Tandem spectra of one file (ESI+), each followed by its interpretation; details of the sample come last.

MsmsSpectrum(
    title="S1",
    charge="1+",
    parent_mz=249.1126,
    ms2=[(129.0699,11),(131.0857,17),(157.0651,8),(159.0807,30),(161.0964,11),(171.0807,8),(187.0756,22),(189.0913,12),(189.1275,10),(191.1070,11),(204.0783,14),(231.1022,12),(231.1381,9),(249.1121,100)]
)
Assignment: Composition C14H17O4+; not identified further. Elutes at 2.8 min.
Peaks:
249.1121: precursor
231.1022: C14H15O3+ loss of H2O
204.0783: C12H12O3+•
191.1070: C12H15O2+ loss of C2H2O2
189.0913: C12H13O2+ loss of C2H4O2
187.0756: C12H11O2+ loss of C2H6O2
171.0807: C12H11O+ loss of C2H6O3
161.0964: C11H13O+ loss of C3H4O3
159.0807: C11H11O+ loss of C3H6O3
157.0651: C11H9O+ loss of C3H8O3
131.0857: C10H11+
129.0699: C10H9+

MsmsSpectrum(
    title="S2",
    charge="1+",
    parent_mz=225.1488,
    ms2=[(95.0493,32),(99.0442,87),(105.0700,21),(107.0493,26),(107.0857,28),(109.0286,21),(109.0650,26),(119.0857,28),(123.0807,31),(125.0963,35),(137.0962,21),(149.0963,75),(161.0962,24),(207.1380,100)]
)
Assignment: Likely formula C13H20O3 ([M+H]+, ion C13H21O3+). Elutes at 2.7 min.
Peaks:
207.1380: C13H19O2+ loss of H2O
161.0962: C11H13O+ loss of C2H8O2
149.0963: C10H13O+ loss of C3H8O2
137.0962: C9H13O+ loss of C4H8O2
119.0857: C9H11+
109.0650: C7H9O+
109.0286: C6H5O2+
107.0857: C8H11+
107.0493: C7H7O+
105.0700: C8H9+
99.0442: C5H7O2+
95.0493: C6H7O+

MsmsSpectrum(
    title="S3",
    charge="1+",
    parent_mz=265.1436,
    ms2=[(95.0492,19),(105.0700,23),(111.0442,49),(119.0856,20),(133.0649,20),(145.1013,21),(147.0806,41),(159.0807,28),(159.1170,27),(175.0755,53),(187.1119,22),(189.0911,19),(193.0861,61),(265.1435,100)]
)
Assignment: Composition C15H21O4+; not identified further. Elutes at 2.5 min.
Peaks:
265.1435: precursor
193.0861: C11H13O3+ loss of C4H8O
189.0911: C12H13O2+ loss of C3H8O2
187.1119: C13H15O+ loss of C2H6O3
175.0755: C11H11O2+ loss of C4H10O2
159.1170: C12H15+
159.0807: C11H11O+
147.0806: C10H11O+
145.1013: C11H13+
133.0649: C9H9O+
119.0856: C9H11+
111.0442: C6H7O2+
105.0700: C8H9+
95.0492: C6H7O+

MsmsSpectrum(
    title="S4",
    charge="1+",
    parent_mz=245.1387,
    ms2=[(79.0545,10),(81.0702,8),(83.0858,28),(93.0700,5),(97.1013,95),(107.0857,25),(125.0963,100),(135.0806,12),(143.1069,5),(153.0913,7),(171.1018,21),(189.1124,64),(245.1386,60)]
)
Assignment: Composition C12H21O5+; not identified further. Elutes at 3.0 min.
Peaks:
245.1386: precursor
189.1124: C9H17O4+ loss of C3H4O
171.1018: C9H15O3+ loss of C3H6O2
153.0913: C9H13O2+ loss of C3H8O3
143.1069: C8H15O2+
107.0857: C8H11+
97.1013: C7H13+
93.0700: C7H9+
83.0858: C6H11+
81.0702: C6H9+
79.0545: C6H7+

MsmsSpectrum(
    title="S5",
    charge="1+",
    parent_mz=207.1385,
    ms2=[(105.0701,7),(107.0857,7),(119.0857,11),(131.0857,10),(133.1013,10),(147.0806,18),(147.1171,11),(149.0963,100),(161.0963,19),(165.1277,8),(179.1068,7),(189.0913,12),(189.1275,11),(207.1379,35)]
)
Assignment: Composition C13H19O2+; not identified further. Elutes at 2.8 min.
Peaks:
207.1379: precursor
189.1275: C13H17O+ loss of H2O
179.1068: C11H15O2+ loss of C2H4
165.1277: C11H17O+ loss of C2H2O
161.0963: C11H13O+ loss of C2H6O
149.0963: C10H13O+ loss of C3H6O
147.1171: C11H15+ loss of C2H4O2
147.0806: C10H11O+ loss of C3H8O
133.1013: C10H13+ loss of C3H6O2
131.0857: C10H11+ loss of C3H8O2
119.0857: C9H11+ loss of C4H8O2
107.0857: C8H11+
105.0701: C8H9+

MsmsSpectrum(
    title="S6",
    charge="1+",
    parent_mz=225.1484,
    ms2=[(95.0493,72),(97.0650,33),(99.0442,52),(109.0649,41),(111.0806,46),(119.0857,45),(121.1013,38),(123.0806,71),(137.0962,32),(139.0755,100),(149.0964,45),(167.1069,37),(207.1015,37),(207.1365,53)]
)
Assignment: Likely formula C13H20O3 ([M+H]+, ion C13H21O3+). Elutes at 2.5 min.
Peaks:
167.1069: C10H15O2+ loss of C3H6O
149.0964: C10H13O+ loss of C3H8O2
139.0755: C8H11O2+ loss of C5H10O
137.0962: C9H13O+ loss of C4H8O2
119.0857: C9H11+
111.0806: C7H11O+
109.0649: C7H9O+
99.0442: C5H7O2+
97.0650: C6H9O+
95.0493: C6H7O+

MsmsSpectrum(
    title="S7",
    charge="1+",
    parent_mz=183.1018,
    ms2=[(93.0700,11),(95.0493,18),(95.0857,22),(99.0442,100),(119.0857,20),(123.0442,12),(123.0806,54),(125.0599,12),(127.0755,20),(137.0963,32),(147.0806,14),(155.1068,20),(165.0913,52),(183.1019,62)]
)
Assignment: Composition C10H15O3+; not identified further. Elutes at 2.4 min.
Peaks:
183.1019: precursor
165.0913: C10H13O2+ loss of H2O
155.1068: C9H15O2+ loss of CO
147.0806: C10H11O+ loss of 2 H2O
137.0963: C9H13O+ loss of CH2O2
127.0755: C7H11O2+ loss of C3H4O
125.0599: C7H9O2+ loss of C3H6O
123.0442: C7H7O2+ loss of C3H8O
119.0857: C9H11+ loss of CH2O2 + H2O
99.0442: C5H7O2+ loss of C5H8O
95.0857: C7H11+ loss of C3H4O3
95.0493: C6H7O+ loss of C4H8O2
93.0700: C7H9+ loss of C3H6O3

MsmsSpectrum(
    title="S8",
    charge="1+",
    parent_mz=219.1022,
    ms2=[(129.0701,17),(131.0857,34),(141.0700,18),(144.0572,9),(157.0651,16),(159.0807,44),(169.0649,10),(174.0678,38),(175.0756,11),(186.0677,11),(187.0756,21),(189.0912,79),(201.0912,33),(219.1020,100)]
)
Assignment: Composition C13H15O3+; not identified further. Elutes at 2.9 min.
Peaks:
219.1020: precursor
201.0912: C13H13O2+ loss of H2O
189.0912: C12H13O2+ loss of CH2O
187.0756: C12H11O2+ loss of CH4O
186.0677: C12H10O2+•
175.0756: C11H11O2+ loss of C2H4O
174.0678: C11H10O2+•
169.0649: C12H9O+ loss of CH6O2
159.0807: C11H11O+ loss of C2H4O2
157.0651: C11H9O+ loss of C2H6O2
144.0572: C10H8O+•
141.0700: C11H9+ loss of C2H6O3
131.0857: C10H11+ loss of C3H4O3
129.0701: C10H9+ loss of C3H6O3

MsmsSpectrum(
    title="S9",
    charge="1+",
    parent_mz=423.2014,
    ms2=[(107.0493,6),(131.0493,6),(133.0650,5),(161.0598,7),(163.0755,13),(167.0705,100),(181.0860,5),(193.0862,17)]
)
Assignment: Composition C22H31O8+; not identified further. Likely class: Dibenzylbutane lignans. Elutes at 3.0 min.
Peaks:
193.0862: C11H13O3+
181.0860: C10H13O3+
167.0705: C9H11O3+
163.0755: C10H11O2+
161.0598: C10H9O2+
133.0650: C9H9O+
131.0493: C9H7O+
107.0493: C7H7O+

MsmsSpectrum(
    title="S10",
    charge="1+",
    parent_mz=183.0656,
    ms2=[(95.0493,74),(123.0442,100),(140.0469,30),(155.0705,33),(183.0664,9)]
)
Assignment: [M+H]+ of Syringaldehyde (C9H10O4); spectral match. COc1cc(C=O)cc(OC)c1O. Elutes at 2.6 min.
Peaks:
183.0664: precursor
155.0705: C8H11O3+ loss of CO
140.0469: C7H8O3+•
123.0442: C7H7O2+ loss of C2H4O2
95.0493: C6H7O+ loss of C3H4O3

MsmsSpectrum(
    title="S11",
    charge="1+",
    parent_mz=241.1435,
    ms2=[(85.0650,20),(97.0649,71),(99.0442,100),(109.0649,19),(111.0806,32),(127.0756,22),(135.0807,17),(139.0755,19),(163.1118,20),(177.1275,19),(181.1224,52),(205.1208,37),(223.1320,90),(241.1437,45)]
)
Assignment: Composition C13H21O4+; not identified further. Elutes at 2.5 min.
Candidates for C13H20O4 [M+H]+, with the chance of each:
tridecane-2,5,8,11-tetrone, CCC(=O)CCC(=O)CCC(=O)CCC(C)=O 0.10
tridecane-2,5,8,12-tetrone, CC(=O)CCCC(=O)CCC(=O)CCC(C)=O 0.06
tridecane-2,5,9,12-tetrone, CC(=O)CCC(=O)CCCC(=O)CCC(C)=O 0.06
none of these 0.78
Peaks:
241.1437: precursor
181.1224: C11H17O2+ loss of C2H4O2
177.1275: C12H17O+ loss of CH2O2 + H2O
163.1118: C11H15O+ loss of C2H6O3
139.0755: C8H11O2+
127.0756: C7H11O2+
111.0806: C7H11O+
109.0649: C7H9O+
99.0442: C5H7O2+
97.0649: C6H9O+
85.0650: C5H9O+

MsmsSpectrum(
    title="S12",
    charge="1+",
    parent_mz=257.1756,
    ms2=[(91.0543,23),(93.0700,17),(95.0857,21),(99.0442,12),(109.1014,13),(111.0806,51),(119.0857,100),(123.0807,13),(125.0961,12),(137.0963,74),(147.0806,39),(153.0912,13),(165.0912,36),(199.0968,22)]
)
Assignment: Composition C14H25O4+; not identified further. Elutes at 2.7 min.
Peaks:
199.0968: C10H15O4+ loss of C4H10
153.0912: C9H13O2+
137.0963: C9H13O+
119.0857: C9H11+
111.0806: C7H11O+
109.1014: C8H13+
99.0442: C5H7O2+
95.0857: C7H11+
93.0700: C7H9+
91.0543: C7H7+

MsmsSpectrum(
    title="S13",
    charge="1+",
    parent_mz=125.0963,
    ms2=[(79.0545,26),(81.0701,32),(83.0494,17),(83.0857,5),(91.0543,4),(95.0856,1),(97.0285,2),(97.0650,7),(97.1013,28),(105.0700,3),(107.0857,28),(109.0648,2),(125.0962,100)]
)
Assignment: Composition C8H13O+; not identified further. May be an in-source fragment. Elutes at 2.7 min.
Peaks:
109.0648: C7H9O+ loss of CH4
107.0857: C8H11+ loss of H2O
97.1013: C7H13+ loss of CO
97.0650: C6H9O+ loss of C2H4
95.0856: C7H11+ loss of CH2O
91.0543: C7H7+ loss of CH6O
83.0857: C6H11+ loss of C2H2O
83.0494: C5H7O+ loss of C3H6
81.0701: C6H9+ loss of C2H4O
79.0545: C6H7+ loss of C2H6O

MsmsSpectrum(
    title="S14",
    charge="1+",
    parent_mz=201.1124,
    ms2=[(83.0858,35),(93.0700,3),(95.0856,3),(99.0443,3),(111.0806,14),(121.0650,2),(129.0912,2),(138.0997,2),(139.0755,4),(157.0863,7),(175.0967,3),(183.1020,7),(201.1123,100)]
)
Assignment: Composition C10H17O4+; not identified further. May be an in-source fragment. Elutes at 2.8 min.
Peaks:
201.1123: precursor
183.1020: C10H15O3+ loss of H2O
175.0967: C8H15O4+ loss of C2H2
157.0863: C8H13O3+ loss of C2H4O
139.0755: C8H11O2+ loss of C2H6O2
129.0912: C7H13O2+ loss of C3H4O2
121.0650: C8H9O+ loss of C2H8O3
111.0806: C7H11O+ loss of C3H6O3
99.0443: C5H7O2+
95.0856: C7H11+
93.0700: C7H9+
83.0858: C6H11+

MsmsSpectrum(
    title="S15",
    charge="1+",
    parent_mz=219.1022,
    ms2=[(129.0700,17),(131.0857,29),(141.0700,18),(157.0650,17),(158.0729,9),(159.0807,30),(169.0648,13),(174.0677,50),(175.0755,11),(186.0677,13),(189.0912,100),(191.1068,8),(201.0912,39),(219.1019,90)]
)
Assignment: Composition C13H15O3+; not identified further. Elutes at 2.7 min.
Peaks:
219.1019: precursor
201.0912: C13H13O2+ loss of H2O
191.1068: C12H15O2+ loss of CO
189.0912: C12H13O2+ loss of CH2O
186.0677: C12H10O2+•
175.0755: C11H11O2+ loss of C2H4O
174.0677: C11H10O2+•
169.0648: C12H9O+ loss of CH6O2
159.0807: C11H11O+ loss of C2H4O2
157.0650: C11H9O+ loss of C2H6O2
141.0700: C11H9+ loss of C2H6O3
131.0857: C10H11+ loss of C3H4O3
129.0700: C10H9+ loss of C3H6O3

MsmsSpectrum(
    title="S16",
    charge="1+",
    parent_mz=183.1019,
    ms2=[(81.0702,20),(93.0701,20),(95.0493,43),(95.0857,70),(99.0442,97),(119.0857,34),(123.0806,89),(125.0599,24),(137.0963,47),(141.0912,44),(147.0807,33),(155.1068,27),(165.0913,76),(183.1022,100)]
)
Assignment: Composition C10H15O3+; not identified further. Elutes at 2.5 min.
Peaks:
183.1022: precursor
165.0913: C10H13O2+ loss of H2O
155.1068: C9H15O2+ loss of CO
147.0807: C10H11O+ loss of 2 H2O
141.0912: C8H13O2+ loss of C2H2O
137.0963: C9H13O+ loss of CH2O2
125.0599: C7H9O2+ loss of C3H6O
119.0857: C9H11+ loss of CH2O2 + H2O
99.0442: C5H7O2+ loss of C5H8O
95.0857: C7H11+ loss of C3H4O3
95.0493: C6H7O+ loss of C4H8O2
93.0701: C7H9+ loss of C3H6O3
81.0702: C6H9+

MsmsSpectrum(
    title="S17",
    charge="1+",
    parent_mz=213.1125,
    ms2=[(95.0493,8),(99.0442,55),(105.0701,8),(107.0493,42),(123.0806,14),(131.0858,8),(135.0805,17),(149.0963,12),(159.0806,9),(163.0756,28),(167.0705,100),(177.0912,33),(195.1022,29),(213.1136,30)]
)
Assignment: Composition C11H17O4+; not identified further. Elutes at 2.4 min.
Peaks:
213.1136: precursor
195.1022: C11H15O3+ loss of H2O
177.0912: C11H13O2+ loss of 2 H2O
167.0705: C9H11O3+ loss of C2H6O
163.0756: C10H11O2+ loss of CH6O2
159.0806: C11H11O+ loss of 3 H2O
149.0963: C10H13O+ loss of CH2O2 + H2O
131.0858: C10H11+ loss of CH6O4
107.0493: C7H7O+
105.0701: C8H9+
99.0442: C5H7O2+
95.0493: C6H7O+

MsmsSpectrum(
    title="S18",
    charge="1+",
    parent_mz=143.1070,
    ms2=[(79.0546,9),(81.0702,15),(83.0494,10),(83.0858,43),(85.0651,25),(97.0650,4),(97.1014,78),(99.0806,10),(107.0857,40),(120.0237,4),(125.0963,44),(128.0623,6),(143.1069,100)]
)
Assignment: Composition C8H15O2+; not identified further. Elutes at 2.7 min.
Peaks:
143.1069: precursor
107.0857: C8H11+ loss of 2 H2O
99.0806: C6H11O+ loss of C2H4O
97.1014: C7H13+ loss of CH2O2
97.0650: C6H9O+ loss of C2H6O
85.0651: C5H9O+ loss of C3H6O
83.0858: C6H11+ loss of C2H4O2
83.0494: C5H7O+ loss of C3H8O
81.0702: C6H9+ loss of C2H6O2
79.0546: C6H7+ loss of C2H8O2

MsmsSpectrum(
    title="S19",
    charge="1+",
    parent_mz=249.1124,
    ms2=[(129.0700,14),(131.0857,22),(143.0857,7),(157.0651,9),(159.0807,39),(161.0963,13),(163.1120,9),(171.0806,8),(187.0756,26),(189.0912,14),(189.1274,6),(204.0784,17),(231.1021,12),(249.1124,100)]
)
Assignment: Composition C14H17O4+; not identified further. Elutes at 3.0 min.
Peaks:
249.1124: precursor
231.1021: C14H15O3+ loss of H2O
204.0784: C12H12O3+•
189.0912: C12H13O2+ loss of C2H4O2
187.0756: C12H11O2+ loss of C2H6O2
171.0806: C12H11O+ loss of C2H6O3
163.1120: C11H15O+ loss of C3H2O3
161.0963: C11H13O+ loss of C3H4O3
159.0807: C11H11O+ loss of C3H6O3
157.0651: C11H9O+ loss of C3H8O3
143.0857: C11H11+
131.0857: C10H11+
129.0700: C10H9+

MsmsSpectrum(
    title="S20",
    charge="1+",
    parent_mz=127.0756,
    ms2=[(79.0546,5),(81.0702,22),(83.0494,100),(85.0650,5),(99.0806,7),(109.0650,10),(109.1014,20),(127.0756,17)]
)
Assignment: Composition C7H11O2+; not identified further. Elutes at 2.6 min.
Peaks:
127.0756: precursor
109.0650: C7H9O+ loss of H2O
99.0806: C6H11O+ loss of CO
85.0650: C5H9O+ loss of C2H2O
83.0494: C5H7O+ loss of C2H4O
81.0702: C6H9+ loss of CH2O2
79.0546: C6H7+ loss of CH4O2

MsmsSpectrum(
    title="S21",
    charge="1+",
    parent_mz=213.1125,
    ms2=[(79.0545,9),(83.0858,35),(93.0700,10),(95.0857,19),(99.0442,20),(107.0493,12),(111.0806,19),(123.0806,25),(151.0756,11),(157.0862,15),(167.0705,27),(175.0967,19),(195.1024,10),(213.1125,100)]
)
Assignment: Composition C11H17O4+; not identified further. Elutes at 2.6 min.
Peaks:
213.1125: precursor
195.1024: C11H15O3+ loss of H2O
175.0967: C8H15O4+ loss of C3H2
167.0705: C9H11O3+ loss of C2H6O
157.0862: C8H13O3+ loss of C3H4O
151.0756: C9H11O2+ loss of C2H6O2
111.0806: C7H11O+
107.0493: C7H7O+
99.0442: C5H7O2+
95.0857: C7H11+
93.0700: C7H9+
83.0858: C6H11+
79.0545: C6H7+

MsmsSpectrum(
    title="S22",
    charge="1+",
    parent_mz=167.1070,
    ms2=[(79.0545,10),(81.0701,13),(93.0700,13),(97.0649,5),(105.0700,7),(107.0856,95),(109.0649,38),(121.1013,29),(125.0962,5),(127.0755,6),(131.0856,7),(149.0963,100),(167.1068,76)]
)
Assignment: Composition C10H15O2+; not identified further. Elutes at 2.6 min.
Peaks:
167.1068: precursor
149.0963: C10H13O+ loss of H2O
131.0856: C10H11+ loss of 2 H2O
127.0755: C7H11O2+ loss of C3H4
109.0649: C7H9O+ loss of C3H6O
107.0856: C8H11+ loss of C2H4O2
105.0700: C8H9+ loss of C2H6O2
97.0649: C6H9O+ loss of C4H6O
93.0700: C7H9+ loss of C3H6O2
81.0701: C6H9+ loss of C4H6O2
79.0545: C6H7+ loss of C4H8O2

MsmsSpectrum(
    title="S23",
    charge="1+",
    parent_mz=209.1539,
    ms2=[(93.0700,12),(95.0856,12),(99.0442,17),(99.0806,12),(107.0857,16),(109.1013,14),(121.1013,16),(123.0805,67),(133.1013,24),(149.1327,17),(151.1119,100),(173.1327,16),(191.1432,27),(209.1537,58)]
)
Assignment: Composition C13H21O2+; not identified further. Elutes at 2.9 min.
Peaks:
209.1537: precursor
191.1432: C13H19O+ loss of H2O
173.1327: C13H17+ loss of 2 H2O
151.1119: C10H15O+ loss of C3H6O
149.1327: C11H17+ loss of C2H4O2
133.1013: C10H13+ loss of C3H8O2
109.1013: C8H13+
107.0857: C8H11+
99.0806: C6H11O+
99.0442: C5H7O2+
95.0856: C7H11+
93.0700: C7H9+

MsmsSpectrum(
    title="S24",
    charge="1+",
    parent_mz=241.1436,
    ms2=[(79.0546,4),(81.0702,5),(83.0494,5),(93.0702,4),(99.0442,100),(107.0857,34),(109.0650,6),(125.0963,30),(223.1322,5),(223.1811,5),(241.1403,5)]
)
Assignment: Likely formula C13H20O4 ([M+H]+, ion C13H21O4+). Elutes at 2.8 min.
Peaks:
223.1322: C13H19O3+ loss of H2O
109.0650: C7H9O+
107.0857: C8H11+
99.0442: C5H7O2+
93.0702: C7H9+
83.0494: C5H7O+
81.0702: C6H9+
79.0546: C6H7+

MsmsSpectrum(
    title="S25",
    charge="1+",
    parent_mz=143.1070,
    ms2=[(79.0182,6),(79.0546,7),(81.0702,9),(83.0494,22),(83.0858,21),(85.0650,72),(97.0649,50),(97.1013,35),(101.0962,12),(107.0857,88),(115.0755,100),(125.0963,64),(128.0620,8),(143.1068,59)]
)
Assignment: Likely formula C8H14O2 ([M+H]+, ion C8H15O2+). Elutes at 2.9 min.
Peaks:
143.1068: precursor
115.0755: C6H11O2+ loss of C2H4
107.0857: C8H11+ loss of 2 H2O
101.0962: C6H13O+ loss of C2H2O
97.1013: C7H13+ loss of CH2O2
97.0649: C6H9O+ loss of C2H6O
85.0650: C5H9O+ loss of C3H6O
83.0858: C6H11+ loss of C2H4O2
83.0494: C5H7O+ loss of C3H8O
81.0702: C6H9+ loss of C2H6O2
79.0546: C6H7+ loss of C2H8O2

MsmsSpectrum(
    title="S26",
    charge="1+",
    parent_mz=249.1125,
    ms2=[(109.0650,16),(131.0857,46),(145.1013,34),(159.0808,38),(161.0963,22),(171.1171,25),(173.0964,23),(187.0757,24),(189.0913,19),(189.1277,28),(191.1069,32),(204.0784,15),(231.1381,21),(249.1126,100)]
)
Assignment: Composition C14H17O4+; not identified further. Elutes at 2.7 min.
Peaks:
249.1126: precursor
204.0784: C12H12O3+•
191.1069: C12H15O2+ loss of C2H2O2
189.0913: C12H13O2+ loss of C2H4O2
187.0757: C12H11O2+ loss of C2H6O2
173.0964: C12H13O+ loss of C2H4O3
171.1171: C13H15+ loss of CH2O4
161.0963: C11H13O+ loss of C3H4O3
159.0808: C11H11O+ loss of C3H6O3
145.1013: C11H13+
131.0857: C10H11+
109.0650: C7H9O+

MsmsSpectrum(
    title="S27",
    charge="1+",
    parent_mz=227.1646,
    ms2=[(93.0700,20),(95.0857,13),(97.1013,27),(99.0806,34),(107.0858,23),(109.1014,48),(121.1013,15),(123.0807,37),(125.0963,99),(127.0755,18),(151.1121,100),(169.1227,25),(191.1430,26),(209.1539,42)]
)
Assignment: Composition C13H23O3+; not identified further. Elutes at 2.9 min.
Peaks:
209.1539: C13H21O2+ loss of H2O
191.1430: C13H19O+ loss of 2 H2O
169.1227: C10H17O2+ loss of C3H6O
151.1121: C10H15O+ loss of C3H8O2
127.0755: C7H11O2+
109.1014: C8H13+
107.0858: C8H11+
99.0806: C6H11O+
97.1013: C7H13+
95.0857: C7H11+
93.0700: C7H9+

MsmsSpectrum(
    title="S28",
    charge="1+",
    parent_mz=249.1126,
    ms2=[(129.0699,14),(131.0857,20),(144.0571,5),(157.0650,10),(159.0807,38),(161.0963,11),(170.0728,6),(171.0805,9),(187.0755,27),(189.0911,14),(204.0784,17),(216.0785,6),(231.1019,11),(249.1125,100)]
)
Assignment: Composition C14H17O4+; not identified further. Elutes at 2.9 min.
Peaks:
249.1125: precursor
231.1019: C14H15O3+ loss of H2O
216.0785: C13H12O3+•
204.0784: C12H12O3+•
189.0911: C12H13O2+ loss of C2H4O2
187.0755: C12H11O2+ loss of C2H6O2
171.0805: C12H11O+ loss of C2H6O3
170.0728: C12H10O+•
161.0963: C11H13O+ loss of C3H4O3
159.0807: C11H11O+ loss of C3H6O3
157.0650: C11H9O+ loss of C3H8O3
144.0571: C10H8O+•
131.0857: C10H11+
129.0699: C10H9+

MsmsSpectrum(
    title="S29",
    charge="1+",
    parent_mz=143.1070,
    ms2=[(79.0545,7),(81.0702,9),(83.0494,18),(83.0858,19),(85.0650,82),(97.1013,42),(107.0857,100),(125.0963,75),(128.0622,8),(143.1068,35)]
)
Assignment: Composition C8H15O2+; not identified further. Elutes at 2.9 min.
Peaks:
143.1068: precursor
107.0857: C8H11+ loss of 2 H2O
97.1013: C7H13+ loss of CH2O2
85.0650: C5H9O+ loss of C3H6O
83.0858: C6H11+ loss of C2H4O2
83.0494: C5H7O+ loss of C3H8O
81.0702: C6H9+ loss of C2H6O2
79.0545: C6H7+ loss of C2H8O2

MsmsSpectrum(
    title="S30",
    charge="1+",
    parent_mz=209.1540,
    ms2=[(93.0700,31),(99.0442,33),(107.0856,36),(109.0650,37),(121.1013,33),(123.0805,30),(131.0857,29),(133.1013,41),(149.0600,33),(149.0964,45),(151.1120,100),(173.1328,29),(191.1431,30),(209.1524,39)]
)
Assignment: Composition C13H21O2+; not identified further. Elutes at 2.5 min.
Peaks:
209.1524: precursor
191.1431: C13H19O+ loss of H2O
173.1328: C13H17+ loss of 2 H2O
151.1120: C10H15O+ loss of C3H6O
149.0964: C10H13O+ loss of C3H8O
133.1013: C10H13+ loss of C3H8O2
131.0857: C10H11+ loss of C3H10O2
109.0650: C7H9O+
107.0856: C8H11+
99.0442: C5H7O2+
93.0700: C7H9+

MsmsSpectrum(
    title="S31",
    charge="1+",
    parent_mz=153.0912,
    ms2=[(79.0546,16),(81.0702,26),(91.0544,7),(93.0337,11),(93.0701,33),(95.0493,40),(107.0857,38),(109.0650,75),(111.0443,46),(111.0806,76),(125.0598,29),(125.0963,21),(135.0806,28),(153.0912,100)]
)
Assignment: Composition C9H13O2+; not identified further. May be an in-source fragment. Elutes at 2.5 min.
Peaks:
153.0912: precursor
125.0598: C7H9O2+ loss of C2H4
111.0806: C7H11O+ loss of C2H2O
111.0443: C6H7O2+ loss of C3H6
109.0650: C7H9O+ loss of C2H4O
107.0857: C8H11+ loss of CH2O2
95.0493: C6H7O+ loss of C3H6O
93.0701: C7H9+ loss of C2H4O2
93.0337: C6H5O+ loss of C3H8O
91.0544: C7H7+ loss of C2H6O2
81.0702: C6H9+ loss of C3H4O2
79.0546: C6H7+ loss of C3H6O2

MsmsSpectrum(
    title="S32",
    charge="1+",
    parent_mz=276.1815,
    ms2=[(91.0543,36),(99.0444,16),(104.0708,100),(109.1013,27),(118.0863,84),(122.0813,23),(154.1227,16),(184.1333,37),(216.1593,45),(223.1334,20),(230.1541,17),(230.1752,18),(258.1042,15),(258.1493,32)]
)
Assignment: Composition C13H26NO5+; not identified further. Elutes at 2.5 min.
Peaks:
230.1752: C12H24NO3+ loss of CH2O2
223.1334: C13H19O3+ loss of 2 H2O + NH3
216.1593: C11H22NO3+ loss of C2H4O2
184.1333: C10H18NO2+ loss of C3H8O3
154.1227: C9H16NO+
122.0813: C4H12NO3+
118.0863: C5H12NO2+
109.1013: C8H13+
104.0708: C4H10NO2+
99.0444: C5H7O2+
91.0543: C7H7+

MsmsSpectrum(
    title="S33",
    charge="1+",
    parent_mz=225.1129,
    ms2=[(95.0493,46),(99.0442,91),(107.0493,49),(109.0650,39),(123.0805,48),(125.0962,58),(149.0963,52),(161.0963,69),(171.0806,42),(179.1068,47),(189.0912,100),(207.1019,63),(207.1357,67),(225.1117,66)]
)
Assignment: Composition C12H17O4+; not identified further. Elutes at 2.8 min.
Peaks:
225.1117: precursor
207.1019: C12H15O3+ loss of H2O
189.0912: C12H13O2+ loss of 2 H2O
179.1068: C11H15O2+ loss of CH2O2
171.0806: C12H11O+ loss of 3 H2O
161.0963: C11H13O+ loss of CH2O2 + H2O
149.0963: C10H13O+ loss of C2H4O3
109.0650: C7H9O+
107.0493: C7H7O+
99.0442: C5H7O2+
95.0493: C6H7O+

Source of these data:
Study organism: Homo sapiens
MS platform: Q Exactive
Setting: house
Material: surface swab
Extract: ethanol
Dataset: Homechem LCMS data
